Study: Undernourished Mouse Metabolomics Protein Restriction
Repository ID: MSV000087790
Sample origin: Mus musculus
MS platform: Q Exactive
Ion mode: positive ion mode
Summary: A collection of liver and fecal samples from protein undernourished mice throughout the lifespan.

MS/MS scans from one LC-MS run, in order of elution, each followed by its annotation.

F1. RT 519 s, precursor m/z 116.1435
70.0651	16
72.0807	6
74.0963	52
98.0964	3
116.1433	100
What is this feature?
Ion C7H18N+, likely [M+H]+ of C7H17N; structure open.
Assigned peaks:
116.1433 C7H18N+ precursor
74.0963 C4H12N+ (loss of C3H6)
72.0807 C4H10N+ (loss of C3H8)
Chance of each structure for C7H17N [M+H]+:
N,N-diethylpropan-2-amine, CCN(CC)C(C)C: 10%
CCCN(CC)CC: 6%
not listed: 84%

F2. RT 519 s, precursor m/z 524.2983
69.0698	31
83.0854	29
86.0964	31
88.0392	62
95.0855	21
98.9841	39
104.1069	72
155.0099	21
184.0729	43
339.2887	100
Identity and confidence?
Lipid LPS 18:1 (C24H46NO9P, [M+H]+); chains and positions are not fixed.
Assigned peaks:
339.2887 C21H39O3+
184.0729 C5H15NO4P+
155.0099 C3H8O5P+
104.1069 C5H14NO+
98.9841 H4O4P+
95.0855 C7H11+
88.0392 C3H6NO2+
86.0964 C5H12N+
83.0854 C6H11+
69.0698 C5H9+

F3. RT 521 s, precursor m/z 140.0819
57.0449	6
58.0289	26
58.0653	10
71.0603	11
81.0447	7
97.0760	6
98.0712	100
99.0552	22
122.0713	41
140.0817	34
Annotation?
Ion C6H10N3O+, likely [M+H]+ of C6H9N3O; structure open.
Assigned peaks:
140.0817 C6H10N3O+ precursor
122.0713 C6H8N3+ (loss of H2O)
99.0552 C4H7N2O+ (loss of C2H3N)
98.0712 C4H8N3+ (loss of C2H2O)
97.0760 C5H9N2+ (loss of HNCO)
81.0447 C4H5N2+ (loss of C2H5NO)
71.0603 C3H7N2+ (loss of C3H3NO)
58.0653 C3H8N+ (loss of C3H2N2O)
58.0289 C2H4NO+ (loss of C4H6N2)
57.0449 C2H5N2+ (loss of C4H5NO)

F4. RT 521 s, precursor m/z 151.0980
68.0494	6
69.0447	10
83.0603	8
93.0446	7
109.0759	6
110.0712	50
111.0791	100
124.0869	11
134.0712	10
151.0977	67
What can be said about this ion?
The ion is C7H11N4+.
Assigned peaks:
151.0977 C7H11N4+ precursor
134.0712 C7H8N3+ (loss of NH3)
124.0869 C6H10N3+ (loss of HCN)
110.0712 C5H8N3+ (loss of C2H3N)
109.0759 C6H9N2+ (loss of CH2N2)
93.0446 C5H5N2+ (loss of C2H6N2)
83.0603 C4H7N2+ (loss of C3H4N2)
69.0447 C3H5N2+ (loss of C4H6N2)
68.0494 C4H6N+ (loss of C3H5N3)

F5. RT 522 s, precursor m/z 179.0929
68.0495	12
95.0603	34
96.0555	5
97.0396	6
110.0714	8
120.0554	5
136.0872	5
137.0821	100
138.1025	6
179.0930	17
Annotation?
The ion is C8H11N4O+.
Assigned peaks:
179.0930 C8H11N4O+ precursor
137.0821 C6H9N4+ (loss of C2H2O)
136.0872 C7H10N3+ (loss of HNCO)
120.0554 C6H6N3+ (loss of C2H5NO)
110.0714 C5H8N3+ (loss of C3H3NO)
97.0396 C4H5N2O+ (loss of C4H6N2)
96.0555 C4H6N3+ (loss of C4H5NO)
95.0603 C5H7N2+ (loss of C3H4N2O)
68.0495 C4H6N+

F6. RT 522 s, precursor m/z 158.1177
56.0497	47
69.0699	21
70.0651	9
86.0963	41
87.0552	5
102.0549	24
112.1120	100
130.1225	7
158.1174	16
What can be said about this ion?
Ion C8H16NO2+, likely [M+H]+ of C8H15NO2; structure open.
Assigned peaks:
158.1174 C8H16NO2+ precursor
130.1225 C7H16NO+ (loss of CO)
112.1120 C7H14N+ (loss of CH2O2)
102.0549 C4H8NO2+ (loss of C4H8)
86.0963 C5H12N+ (loss of C3H4O2)
70.0651 C4H8N+ (loss of C4H8O2)
69.0699 C5H9+ (loss of C3H7NO2)
56.0497 C3H6N+
Chance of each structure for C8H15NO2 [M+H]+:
2-(ethenylamino)-4-methylpentanoic acid, C=CNC(CC(C)C)C(=O)O: 13%
2-methyl-4-(2-methylpropyl)-1,3-oxazolidin-5-one, CC(C)CC1NC(C)OC1=O: 4%
not listed: 83%

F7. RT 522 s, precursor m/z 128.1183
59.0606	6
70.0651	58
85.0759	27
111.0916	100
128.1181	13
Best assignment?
Ion C6H14N3+, likely [M+H]+ of C6H13N3; structure open.
Assigned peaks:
128.1181 C6H14N3+ precursor
111.0916 C6H11N2+ (loss of NH3)
85.0759 C4H9N2+ (loss of C2H5N)
70.0651 C4H8N+ (loss of C2H6N2)
59.0606 C2H7N2+ (loss of C4H7N)
Chance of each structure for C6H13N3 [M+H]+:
2-(2-methyl-4,5-dihydroimidazol-1-yl)ethanamine, CC1=NCCN1CCN: 23%
(2-methyl-1,4,5,6-tetrahydropyrimidin-6-yl)methanamine, CC1=NCCC(CN)N1: 6%
2,6-dimethyl-1,4,5,6-tetrahydropyrimidin-4-amine, CC1=NC(N)CC(C)N1: 4%
not listed: 67%

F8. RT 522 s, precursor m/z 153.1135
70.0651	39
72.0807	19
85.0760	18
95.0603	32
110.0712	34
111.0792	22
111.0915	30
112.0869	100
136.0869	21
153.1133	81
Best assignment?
The ion is C7H13N4+.
Assigned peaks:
153.1133 C7H13N4+ precursor
136.0869 C7H10N3+ (loss of NH3)
112.0869 C5H10N3+ (loss of C2H3N)
111.0915 C6H11N2+ (loss of CH2N2)
110.0712 C5H8N3+ (loss of C2H5N)
95.0603 C5H7N2+ (loss of C2H6N2)
85.0760 C4H9N2+ (loss of C3H4N2)
72.0807 C4H10N+ (loss of C3H3N3)
70.0651 C4H8N+ (loss of C3H5N3)

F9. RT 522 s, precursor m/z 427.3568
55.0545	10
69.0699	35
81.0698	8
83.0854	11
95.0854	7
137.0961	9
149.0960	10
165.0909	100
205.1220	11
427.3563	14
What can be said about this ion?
The ion is C29H47O2+.
Assigned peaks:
427.3563 C29H47O2+ precursor
205.1220 C13H17O2+
165.0909 C10H13O2+
149.0960 C10H13O+
137.0961 C9H13O+
95.0854 C7H11+
83.0854 C6H11+
81.0698 C6H9+
69.0699 C5H9+
55.0545 C4H7+

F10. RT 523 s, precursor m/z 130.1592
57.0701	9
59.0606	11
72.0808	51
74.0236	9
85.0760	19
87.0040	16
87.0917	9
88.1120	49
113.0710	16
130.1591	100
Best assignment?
The ion is C8H20N+.
Assigned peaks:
130.1591 C8H20N+ precursor
88.1120 C5H14N+ (loss of C3H6)
72.0808 C4H10N+ (loss of C4H10)
57.0701 C4H9+ (loss of C4H11N)

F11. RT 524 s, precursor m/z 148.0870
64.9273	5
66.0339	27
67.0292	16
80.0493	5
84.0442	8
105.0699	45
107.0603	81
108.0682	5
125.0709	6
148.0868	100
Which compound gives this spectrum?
The ion is C8H10N3+.
Assigned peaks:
148.0868 C8H10N3+ precursor
107.0603 C6H7N2+ (loss of C2H3N)
80.0493 C5H6N+ (loss of C3H4N2)
67.0292 C3H3N2+ (loss of C5H7N)
66.0339 C4H4N+ (loss of C4H6N2)

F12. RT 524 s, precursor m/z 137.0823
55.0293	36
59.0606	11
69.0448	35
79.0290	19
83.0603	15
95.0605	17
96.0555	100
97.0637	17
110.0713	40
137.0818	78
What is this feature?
The ion is C6H9N4+.
Assigned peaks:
137.0818 C6H9N4+ precursor
110.0713 C5H8N3+ (loss of HCN)
96.0555 C4H6N3+ (loss of C2H3N)
95.0605 C5H7N2+ (loss of CH2N2)
83.0603 C4H7N2+ (loss of C2H2N2)
79.0290 C4H3N2+ (loss of C2H6N2)
69.0448 C3H5N2+ (loss of C3H4N2)
59.0606 C2H7N2+ (loss of C4H2N2)
55.0293 C2H3N2+ (loss of C4H6N2)

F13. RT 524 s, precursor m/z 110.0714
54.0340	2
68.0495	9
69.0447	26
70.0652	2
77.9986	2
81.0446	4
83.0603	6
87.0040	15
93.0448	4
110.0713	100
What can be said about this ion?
The ion is C5H8N3+.
Assigned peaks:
110.0713 C5H8N3+ precursor
93.0448 C5H5N2+ (loss of NH3)
83.0603 C4H7N2+ (loss of HCN)
81.0446 C4H5N2+ (loss of CH3N)
70.0652 C4H8N+ (loss of CN2)
69.0447 C3H5N2+ (loss of C2H3N)
68.0495 C4H6N+ (loss of CH2N2)
54.0340 C3H4N+ (loss of C2H4N2)

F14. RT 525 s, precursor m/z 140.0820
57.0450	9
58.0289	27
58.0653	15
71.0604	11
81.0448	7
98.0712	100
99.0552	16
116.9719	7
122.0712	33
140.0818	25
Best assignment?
Ion C6H10N3O+, likely [M+H]+ of C6H9N3O; structure open.
Assigned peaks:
140.0818 C6H10N3O+ precursor
122.0712 C6H8N3+ (loss of H2O)
99.0552 C4H7N2O+ (loss of C2H3N)
98.0712 C4H8N3+ (loss of C2H2O)
81.0448 C4H5N2+ (loss of C2H5NO)
71.0604 C3H7N2+ (loss of C3H3NO)
58.0653 C3H8N+ (loss of C3H2N2O)
58.0289 C2H4NO+ (loss of C4H6N2)
57.0450 C2H5N2+ (loss of C4H5NO)

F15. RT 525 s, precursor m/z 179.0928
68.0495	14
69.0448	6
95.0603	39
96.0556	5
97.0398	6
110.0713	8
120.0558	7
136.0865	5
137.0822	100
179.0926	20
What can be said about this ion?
The ion is C8H11N4O+.
Assigned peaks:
179.0926 C8H11N4O+ precursor
137.0822 C6H9N4+ (loss of C2H2O)
136.0865 C7H10N3+ (loss of HNCO)
120.0558 C6H6N3+ (loss of C2H5NO)
110.0713 C5H8N3+ (loss of C3H3NO)
97.0398 C4H5N2O+ (loss of C4H6N2)
96.0556 C4H6N3+ (loss of C4H5NO)
95.0603 C5H7N2+ (loss of C3H4N2O)
69.0448 C3H5N2+
68.0495 C4H6N+

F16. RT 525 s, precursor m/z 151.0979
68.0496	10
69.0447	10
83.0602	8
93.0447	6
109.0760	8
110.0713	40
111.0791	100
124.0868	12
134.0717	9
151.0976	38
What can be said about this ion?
The ion is C7H11N4+.
Assigned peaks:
151.0976 C7H11N4+ precursor
134.0717 C7H8N3+ (loss of NH3)
124.0868 C6H10N3+ (loss of HCN)
110.0713 C5H8N3+ (loss of C2H3N)
109.0760 C6H9N2+ (loss of CH2N2)
93.0447 C5H5N2+ (loss of C2H6N2)
83.0602 C4H7N2+ (loss of C3H4N2)
69.0447 C3H5N2+ (loss of C4H6N2)
68.0496 C4H6N+ (loss of C3H5N3)

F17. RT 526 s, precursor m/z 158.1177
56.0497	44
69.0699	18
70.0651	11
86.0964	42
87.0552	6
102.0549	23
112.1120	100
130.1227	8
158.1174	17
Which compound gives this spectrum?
Ion C8H16NO2+, likely [M+H]+ of C8H15NO2; structure open. Likely class: Carboxylic acids and derivatives.
Assigned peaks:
158.1174 C8H16NO2+ precursor
130.1227 C7H16NO+ (loss of CO)
112.1120 C7H14N+ (loss of CH2O2)
102.0549 C4H8NO2+ (loss of C4H8)
86.0964 C5H12N+ (loss of C3H4O2)
70.0651 C4H8N+ (loss of C4H8O2)
69.0699 C5H9+ (loss of C3H7NO2)
56.0497 C3H6N+
Chance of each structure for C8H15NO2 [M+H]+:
2-(ethenylamino)-4-methylpentanoic acid, C=CNC(CC(C)C)C(=O)O: 13%
2-methyl-4-(2-methylpropyl)-1,3-oxazolidin-5-one, CC(C)CC1NC(C)OC1=O: 4%
not listed: 83%

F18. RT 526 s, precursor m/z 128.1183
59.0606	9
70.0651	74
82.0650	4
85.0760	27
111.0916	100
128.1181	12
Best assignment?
Ion C6H14N3+, likely [M+H]+ of C6H13N3; structure open.
Assigned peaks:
128.1181 C6H14N3+ precursor
111.0916 C6H11N2+ (loss of NH3)
85.0760 C4H9N2+ (loss of C2H5N)
82.0650 C5H8N+ (loss of CH6N2)
70.0651 C4H8N+ (loss of C2H6N2)
59.0606 C2H7N2+ (loss of C4H7N)
Chance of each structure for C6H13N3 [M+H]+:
2-(2-methyl-4,5-dihydroimidazol-1-yl)ethanamine, CC1=NCCN1CCN: 23%
(2-methyl-1,4,5,6-tetrahydropyrimidin-6-yl)methanamine, CC1=NCCC(CN)N1: 6%
2,6-dimethyl-1,4,5,6-tetrahydropyrimidin-4-amine, CC1=NC(N)CC(C)N1: 4%
not listed: 67%

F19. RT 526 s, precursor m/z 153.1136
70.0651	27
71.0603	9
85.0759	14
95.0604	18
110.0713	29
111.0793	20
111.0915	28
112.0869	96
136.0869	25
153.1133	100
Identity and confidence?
The ion is C7H13N4+.
Assigned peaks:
153.1133 C7H13N4+ precursor
136.0869 C7H10N3+ (loss of NH3)
112.0869 C5H10N3+ (loss of C2H3N)
111.0915 C6H11N2+ (loss of CH2N2)
110.0713 C5H8N3+ (loss of C2H5N)
95.0604 C5H7N2+ (loss of C2H6N2)
85.0759 C4H9N2+ (loss of C3H4N2)
71.0603 C3H7N2+ (loss of C4H6N2)
70.0651 C4H8N+ (loss of C3H5N3)

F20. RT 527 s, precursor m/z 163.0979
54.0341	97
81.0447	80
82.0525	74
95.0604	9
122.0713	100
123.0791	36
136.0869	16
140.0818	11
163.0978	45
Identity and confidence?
The ion is C8H11N4+.
Assigned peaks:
163.0978 C8H11N4+ precursor
136.0869 C7H10N3+ (loss of HCN)
123.0791 C6H9N3+•
122.0713 C6H8N3+ (loss of C2H3N)
95.0604 C5H7N2+ (loss of C3H4N2)
81.0447 C4H5N2+ (loss of C4H6N2)
54.0341 C3H4N+

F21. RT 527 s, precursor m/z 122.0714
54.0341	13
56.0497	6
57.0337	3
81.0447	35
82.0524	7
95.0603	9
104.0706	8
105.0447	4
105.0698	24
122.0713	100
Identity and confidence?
The ion is C6H8N3+.
Assigned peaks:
122.0713 C6H8N3+ precursor
105.0447 C6H5N2+ (loss of NH3)
95.0603 C5H7N2+ (loss of HCN)
81.0447 C4H5N2+ (loss of C2H3N)
56.0497 C3H6N+ (loss of C3H2N2)
54.0341 C3H4N+ (loss of C3H4N2)

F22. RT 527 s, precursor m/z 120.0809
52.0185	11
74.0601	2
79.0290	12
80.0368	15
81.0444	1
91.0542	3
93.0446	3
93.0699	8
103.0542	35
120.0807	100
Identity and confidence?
The ion is C8H10N+.
Assigned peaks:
120.0807 C8H10N+ precursor
103.0542 C8H7+ (loss of NH3)
93.0699 C7H9+ (loss of HCN)
91.0542 C7H7+ (loss of CH3N)
52.0185 C3H2N+ (loss of C5H8)

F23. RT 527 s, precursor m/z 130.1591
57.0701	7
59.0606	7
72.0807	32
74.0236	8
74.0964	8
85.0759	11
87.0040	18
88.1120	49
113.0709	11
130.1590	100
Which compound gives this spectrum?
The ion is C8H20N+. Likely class: Organonitrogen compounds.
Assigned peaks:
130.1590 C8H20N+ precursor
88.1120 C5H14N+ (loss of C3H6)
74.0964 C4H12N+ (loss of C4H8)
72.0807 C4H10N+ (loss of C4H10)
57.0701 C4H9+ (loss of C4H11N)

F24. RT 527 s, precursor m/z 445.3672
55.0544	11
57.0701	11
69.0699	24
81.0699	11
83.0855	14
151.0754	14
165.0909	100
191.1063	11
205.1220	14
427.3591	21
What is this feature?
The ion is C29H49O3+.
Assigned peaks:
205.1220 C13H17O2+
191.1063 C12H15O2+
165.0909 C10H13O2+
151.0754 C9H11O2+
83.0855 C6H11+
81.0699 C6H9+
69.0699 C5H9+
57.0701 C4H9+
55.0544 C4H7+

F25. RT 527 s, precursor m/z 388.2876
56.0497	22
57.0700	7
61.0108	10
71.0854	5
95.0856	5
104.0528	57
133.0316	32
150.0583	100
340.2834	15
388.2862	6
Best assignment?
[M+H]+ of Met-C16:0 (C21H41NO3S); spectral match. CCCCCCCCCCCCCCCC(=O)NC(CCSC)C(=O)O Chain, branch and double-bond positions are not determined.
Assigned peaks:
388.2862 C21H42NO3S+ precursor
340.2834 C20H38NO3+ (loss of CH4S)
150.0583 C5H12NO2S+
133.0316 C5H9O2S+
104.0528 C4H10NS+
95.0856 C7H11+
71.0854 C5H11+
61.0108 C2H5S+
57.0700 C4H9+
56.0497 C3H6N+

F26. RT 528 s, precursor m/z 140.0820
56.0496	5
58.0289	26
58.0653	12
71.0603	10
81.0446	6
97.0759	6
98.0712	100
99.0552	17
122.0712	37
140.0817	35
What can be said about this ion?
Ion C6H10N3O+, likely [M+H]+ of C6H9N3O; structure open.
Assigned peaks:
140.0817 C6H10N3O+ precursor
122.0712 C6H8N3+ (loss of H2O)
99.0552 C4H7N2O+ (loss of C2H3N)
98.0712 C4H8N3+ (loss of C2H2O)
97.0759 C5H9N2+ (loss of HNCO)
81.0446 C4H5N2+ (loss of C2H5NO)
71.0603 C3H7N2+ (loss of C3H3NO)
58.0653 C3H8N+ (loss of C3H2N2O)
58.0289 C2H4NO+ (loss of C4H6N2)
56.0496 C3H6N+ (loss of C3H4N2O)

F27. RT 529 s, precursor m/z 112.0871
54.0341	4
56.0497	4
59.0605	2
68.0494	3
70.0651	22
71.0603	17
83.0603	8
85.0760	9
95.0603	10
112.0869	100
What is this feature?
The ion is C5H10N3+.
Assigned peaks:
112.0869 C5H10N3+ precursor
95.0603 C5H7N2+ (loss of NH3)
85.0760 C4H9N2+ (loss of HCN)
83.0603 C4H7N2+ (loss of CH3N)
71.0603 C3H7N2+ (loss of C2H3N)
70.0651 C4H8N+ (loss of CH2N2)
68.0494 C4H6N+ (loss of CH4N2)
59.0605 C2H7N2+ (loss of C3H3N)
56.0497 C3H6N+ (loss of C2H4N2)
54.0341 C3H4N+ (loss of C2H6N2)

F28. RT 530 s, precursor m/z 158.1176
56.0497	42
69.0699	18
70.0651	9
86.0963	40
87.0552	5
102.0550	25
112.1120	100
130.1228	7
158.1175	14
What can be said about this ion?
Ion C8H16NO2+, likely [M+H]+ of C8H15NO2; structure open.
Assigned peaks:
158.1175 C8H16NO2+ precursor
130.1228 C7H16NO+ (loss of CO)
112.1120 C7H14N+ (loss of CH2O2)
102.0550 C4H8NO2+ (loss of C4H8)
86.0963 C5H12N+ (loss of C3H4O2)
70.0651 C4H8N+ (loss of C4H8O2)
69.0699 C5H9+ (loss of C3H7NO2)
56.0497 C3H6N+
Chance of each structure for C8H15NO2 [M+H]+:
2-(ethenylamino)-4-methylpentanoic acid, C=CNC(CC(C)C)C(=O)O: 13%
2-methyl-4-(2-methylpropyl)-1,3-oxazolidin-5-one, CC(C)CC1NC(C)OC1=O: 4%
not listed: 83%

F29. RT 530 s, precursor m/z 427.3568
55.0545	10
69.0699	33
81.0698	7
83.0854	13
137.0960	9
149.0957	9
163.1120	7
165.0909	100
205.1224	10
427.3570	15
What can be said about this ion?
The ion is C29H47O2+.
Assigned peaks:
427.3570 C29H47O2+ precursor
205.1224 C13H17O2+
165.0909 C10H13O2+
163.1120 C11H15O+
149.0957 C10H13O+
137.0960 C9H13O+
83.0854 C6H11+
81.0698 C6H9+
69.0699 C5H9+
55.0545 C4H7+

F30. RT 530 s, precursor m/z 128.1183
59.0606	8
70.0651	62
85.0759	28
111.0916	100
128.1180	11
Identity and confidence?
The ion is C6H14N3+.
Assigned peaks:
128.1180 C6H14N3+ precursor
111.0916 C6H11N2+ (loss of NH3)
85.0759 C4H9N2+ (loss of C2H5N)
70.0651 C4H8N+ (loss of C2H6N2)
59.0606 C2H7N2+ (loss of C4H7N)
Chance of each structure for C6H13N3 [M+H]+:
2-(2-methyl-4,5-dihydroimidazol-1-yl)ethanamine, CC1=NCCN1CCN: 10%
not listed: 90%

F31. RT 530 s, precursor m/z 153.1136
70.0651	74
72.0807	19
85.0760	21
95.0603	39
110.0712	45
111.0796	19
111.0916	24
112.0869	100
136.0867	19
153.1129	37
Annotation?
The ion is C7H13N4+.
Assigned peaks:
153.1129 C7H13N4+ precursor
136.0867 C7H10N3+ (loss of NH3)
112.0869 C5H10N3+ (loss of C2H3N)
111.0916 C6H11N2+ (loss of CH2N2)
110.0712 C5H8N3+ (loss of C2H5N)
95.0603 C5H7N2+ (loss of C2H6N2)
85.0760 C4H9N2+ (loss of C3H4N2)
72.0807 C4H10N+ (loss of C3H3N3)
70.0651 C4H8N+ (loss of C3H5N3)

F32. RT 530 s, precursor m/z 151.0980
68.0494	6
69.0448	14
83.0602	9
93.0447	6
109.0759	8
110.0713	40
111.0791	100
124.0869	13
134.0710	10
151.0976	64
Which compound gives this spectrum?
The ion is C7H11N4+.
Assigned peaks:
151.0976 C7H11N4+ precursor
134.0710 C7H8N3+ (loss of NH3)
124.0869 C6H10N3+ (loss of HCN)
110.0713 C5H8N3+ (loss of C2H3N)
109.0759 C6H9N2+ (loss of CH2N2)
93.0447 C5H5N2+ (loss of C2H6N2)
83.0602 C4H7N2+ (loss of C3H4N2)
69.0448 C3H5N2+ (loss of C4H6N2)
68.0494 C4H6N+ (loss of C3H5N3)

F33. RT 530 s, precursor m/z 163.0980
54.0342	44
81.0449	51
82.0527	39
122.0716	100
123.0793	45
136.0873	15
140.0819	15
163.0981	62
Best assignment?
The ion is C8H11N4+.
Assigned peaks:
163.0981 C8H11N4+ precursor
136.0873 C7H10N3+ (loss of HCN)
123.0793 C6H9N3+•
122.0716 C6H8N3+ (loss of C2H3N)
81.0449 C4H5N2+ (loss of C4H6N2)
54.0342 C3H4N+

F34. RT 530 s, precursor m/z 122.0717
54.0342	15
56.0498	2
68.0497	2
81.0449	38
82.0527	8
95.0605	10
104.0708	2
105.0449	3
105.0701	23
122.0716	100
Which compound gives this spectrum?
The ion is C6H8N3+.
Assigned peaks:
122.0716 C6H8N3+ precursor
105.0449 C6H5N2+ (loss of NH3)
95.0605 C5H7N2+ (loss of HCN)
81.0449 C4H5N2+ (loss of C2H3N)
68.0497 C4H6N+ (loss of C2H2N2)
56.0498 C3H6N+ (loss of C3H2N2)
54.0342 C3H4N+ (loss of C3H4N2)

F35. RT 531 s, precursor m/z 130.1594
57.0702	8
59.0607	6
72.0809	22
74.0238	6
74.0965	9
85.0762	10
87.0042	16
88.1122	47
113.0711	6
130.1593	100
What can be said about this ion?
The ion is C8H20N+.
Assigned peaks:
130.1593 C8H20N+ precursor
88.1122 C5H14N+ (loss of C3H6)
74.0965 C4H12N+ (loss of C4H8)
72.0809 C4H10N+ (loss of C4H10)
57.0702 C4H9+ (loss of C4H11N)

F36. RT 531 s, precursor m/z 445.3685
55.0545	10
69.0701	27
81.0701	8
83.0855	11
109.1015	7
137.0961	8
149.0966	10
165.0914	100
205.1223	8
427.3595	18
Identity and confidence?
The ion is C29H49O3+.
Assigned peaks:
205.1223 C13H17O2+
165.0914 C10H13O2+
149.0966 C10H13O+
137.0961 C9H13O+
109.1015 C8H13+
83.0855 C6H11+
81.0701 C6H9+
69.0701 C5H9+
55.0545 C4H7+

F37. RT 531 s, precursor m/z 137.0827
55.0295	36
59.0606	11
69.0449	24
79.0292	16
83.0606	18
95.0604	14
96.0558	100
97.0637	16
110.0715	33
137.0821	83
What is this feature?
The ion is C6H9N4+.
Assigned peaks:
137.0821 C6H9N4+ precursor
110.0715 C5H8N3+ (loss of HCN)
96.0558 C4H6N3+ (loss of C2H3N)
95.0604 C5H7N2+ (loss of CH2N2)
83.0606 C4H7N2+ (loss of C2H2N2)
79.0292 C4H3N2+ (loss of C2H6N2)
69.0449 C3H5N2+ (loss of C3H4N2)
59.0606 C2H7N2+ (loss of C4H2N2)
55.0295 C2H3N2+ (loss of C4H6N2)

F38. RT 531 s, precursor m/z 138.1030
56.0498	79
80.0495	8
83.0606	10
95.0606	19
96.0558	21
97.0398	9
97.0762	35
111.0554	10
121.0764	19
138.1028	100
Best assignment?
The ion is C7H12N3+.
Assigned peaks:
138.1028 C7H12N3+ precursor
121.0764 C7H9N2+ (loss of NH3)
97.0762 C5H9N2+ (loss of C2H3N)
96.0558 C4H6N3+ (loss of C3H6)
95.0606 C5H7N2+ (loss of C2H5N)
83.0606 C4H7N2+ (loss of C3H5N)
80.0495 C5H6N+ (loss of C2H6N2)
56.0498 C3H6N+ (loss of C4H6N2)
